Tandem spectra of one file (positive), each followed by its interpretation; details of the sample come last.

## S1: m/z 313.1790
(109.101 0.027) [C8H13+]
(131.086 0.043) [C10H11+]
(135.080 0.028) [C9H11O+]
(145.101 0.151) [C11H13+]
(157.101 0.025) [C12H13+]
(159.117 0.041) [C12H15+]
(183.117 0.035) [C14H15+]
(185.132 0.031) [C14H17+]
(209.132 0.048) [C16H17+]
(249.163 0.133) [C19H21+ loss of CH2O2 + H2O]
(250.166 0.034)
(267.174 0.068) [C19H23O+ loss of CH2O2]
(269.189 0.031) [C19H25O+ loss of CO2]
(270.161 0.043) [C18H22O2+•]
(295.168 0.030) [C20H23O2+ loss of H2O]
(298.155 0.116) [C19H22O3+•]
(299.159 0.029)
(313.179 1.000) [precursor]
Result: Ion formula C20H25O3+; adduct and structure open. It comes off at 3.7 min.

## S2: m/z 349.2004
(95.087 0.204) [C7H11+]
(107.086 0.203) [C8H11+]
(109.103 0.254)
(171.117 0.334) [C13H15+]
(173.133 0.238) [C13H17+]
(217.123 0.237) [C14H17O2+]
(257.190 1.000) [C18H25O+ loss of C2H4O4]
(258.198 0.230) [C18H26O+•]
(267.178 0.217)
(285.184 0.640) [C19H25O2+ loss of CH2O2 + H2O]
(287.200 0.347) [C19H27O2+ loss of CH2O3]
(303.195 0.550) [C19H27O3+ loss of CH2O2]
(313.183 0.246)
(313.221 0.251)
(331.190 0.806) [C20H27O4+ loss of H2O]
(332.193 0.276)
(333.205 0.418)
(349.201 0.452) [precursor]
Result: Ion C20H29O5+, likely [M+H]+ of C20H28O5; structure open. It comes off at 3.8 min.

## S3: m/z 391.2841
(57.070 0.115) [C4H9+]
(71.086 0.156) [C5H11+]
(81.070 0.065) [C6H9+]
(95.085 0.074) [C7H11+]
(107.085 0.089) [C8H11+]
(133.101 0.073) [C10H13+]
(145.101 0.090) [C11H13+]
(147.117 0.094) [C11H15+]
(149.023 1.000) [C8H5O3+]
(150.027 0.098)
(159.117 0.109) [C12H15+]
(161.132 0.074) [C12H17+]
(167.034 0.111) [C8H7O4+]
(213.164 0.081) [C16H21+]
(337.252 0.157) [C24H33O+ loss of 3 H2O]
(355.263 0.703) [C24H35O2+ loss of 2 H2O]
(356.266 0.211)
(373.273 0.188) [C24H37O3+ loss of H2O]
Result: Ion formula C24H39O4+; adduct and structure open. Likely class: Steroids and steroid derivatives. It comes off at 3.8 min.

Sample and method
Sample origin: Mus musculus
Mass spectrometer: Q-Exactive
Preparation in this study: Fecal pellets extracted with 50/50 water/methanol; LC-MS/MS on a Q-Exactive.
Cage: 4
Setting: On counter
Extract: 50/50 water/methanol
Latitude and longitude as deposited: 32.84 N, 117.26 W
Genotype: LDLR knockout
Material: feces
Treatment: room air control
Time: collection 8
Medium: high-fat diet
Dose: 8 weeks
Title: Mouse Fecal Metabolites
